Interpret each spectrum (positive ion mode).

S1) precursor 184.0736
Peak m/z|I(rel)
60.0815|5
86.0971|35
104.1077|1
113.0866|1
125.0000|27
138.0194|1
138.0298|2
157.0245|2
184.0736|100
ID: C5H15NO4P, seen as [M]+; assigned to Phosphocholine, C[N+](C)(C)CCOP(=O)([O-])O. tR 9.3 min. Energy setting: 35.
Peak formulas, by exact mass: 184.0736: precursor; 125.0000: C2H6O4P+ (loss of C3H9N); 86.0971: C5H12N+ (loss of H3PO4); 60.0815: C3H10N+ protonated trimethylamine
Candidates for C5H14NO4P [M]+, with the chance of each: Phosphocholine, C[N+](C)(C)CCOP(=O)([O-])O 95%; other 5%

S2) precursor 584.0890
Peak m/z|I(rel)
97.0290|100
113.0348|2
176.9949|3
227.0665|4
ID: [M+NH4]+ of Uridine diphosphate glucose (C15H24N2O17P2); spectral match. O=c1nc(O)ccn1C1OC(COP(=O)(O)OP(=O)(O)OC2OC(CO)C(O)C(O)C2O)C(O)C1O Stereochemistry is not determined. Compound class: Nucleosides, nucleotides, and analogues / Pyrimidine nucleotides. tR 9.6 min. Energy setting: 35.
Peak formulas, by exact mass: 227.0665: C9H11N2O5+; 176.9949: C5H6O5P+; 113.0348: C4H5N2O2+; 97.0290: C5H5O2+

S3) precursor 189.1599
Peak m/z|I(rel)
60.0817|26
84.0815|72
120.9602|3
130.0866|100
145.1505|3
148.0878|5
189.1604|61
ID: The ion is C9H21N2O2+. Class: Carboxylic acids and derivatives. tR 10.5 min. Energy setting: 35.
Peak formulas, by exact mass: 189.1604: precursor; 130.0866: C6H12NO2+ (loss of C3H9N); 84.0815: C5H10N+; 60.0817: C3H10N+

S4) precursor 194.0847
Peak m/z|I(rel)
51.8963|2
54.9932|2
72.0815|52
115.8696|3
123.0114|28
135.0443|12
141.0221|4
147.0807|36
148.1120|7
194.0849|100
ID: The ion is C7H16NO3S+. This ion alone may not settle the call. tR 9.6 min. Energy setting: 35.
Peak formulas, by exact mass: 194.0849: precursor; 123.0114: C3H7O3S+ (loss of C4H9N); 72.0815: C4H10N+

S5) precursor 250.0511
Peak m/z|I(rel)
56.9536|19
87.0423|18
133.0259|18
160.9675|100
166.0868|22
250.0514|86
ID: The ion is C7H17KNO4S+. This ion alone may not settle the call. tR 9.0 min. Energy setting: 35.
Peak formulas, by exact mass: 250.0514: precursor; 160.9675: C3H6KO3S+ (loss of C4H11NO)

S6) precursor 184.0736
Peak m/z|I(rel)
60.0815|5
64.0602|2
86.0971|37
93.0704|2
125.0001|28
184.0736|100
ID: C5H15NO4P, seen as [M]+; assigned to Phosphocholine, C[N+](C)(C)CCOP(=O)([O-])O. tR 9.7 min. Energy setting: 35.
Peak formulas, by exact mass: 184.0736: precursor; 125.0001: C2H6O4P+ (loss of C3H9N); 86.0971: C5H12N+ (loss of H3PO4); 60.0815: C3H10N+ protonated trimethylamine
Candidates for C5H14NO4P [M]+, with the chance of each: Phosphocholine, C[N+](C)(C)CCOP(=O)([O-])O 96%; other 4%

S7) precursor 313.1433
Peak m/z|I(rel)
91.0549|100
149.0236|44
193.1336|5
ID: The ion is C19H21O4+. Class: Benzene and substituted derivatives. tR 10.4 min. Energy setting: 35.
Peak formulas, by exact mass: 149.0236: C8H5O3+; 91.0549: C7H7+

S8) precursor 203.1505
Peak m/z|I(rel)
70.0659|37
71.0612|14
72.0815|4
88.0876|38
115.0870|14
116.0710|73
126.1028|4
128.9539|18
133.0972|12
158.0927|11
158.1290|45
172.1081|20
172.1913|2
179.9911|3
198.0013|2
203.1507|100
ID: C8H18N4O2, seen as [M+H]+. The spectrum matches Symmetric dimethylarginine, CN=C(NC)NCCCC(N)C(=O)O (MSI level 2). Ambiguous: N,N-dimethylarginine (CN(C)C(N)=NCCCC(N)C(=O)O) fits too. (Carboxylic acids and derivatives). tR 9.8 min. Energy setting: 35.
Peak formulas, by exact mass: 203.1507: precursor; 172.1081: C7H14N3O2+ (loss of CH5N); 158.1290: C7H16N3O+ (loss of CH3NO); 133.0972: C5H13N2O2+ (loss of C3H6N2); 126.1028: C6H12N3+ (loss of C2H7NO2); 116.0710: C5H10NO2+ (loss of C3H9N3); 115.0870: C5H11N2O+ (loss of C3H8N2O); 88.0876: C3H10N3+; 72.0815: C4H10N+; 71.0612: C3H7N2+; 70.0659: C4H8N+

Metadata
Species: Mus musculus
Acquired on: Thermo Q Exactive Orbitrap
Genotype: Akita diabetic dam
Material: fetal heart
Health: diabetic pregnancy (hyperglycemic)
Treatment: 13C-glucose infusion of dam for 3 hours
Time: embryonic day 10
Title: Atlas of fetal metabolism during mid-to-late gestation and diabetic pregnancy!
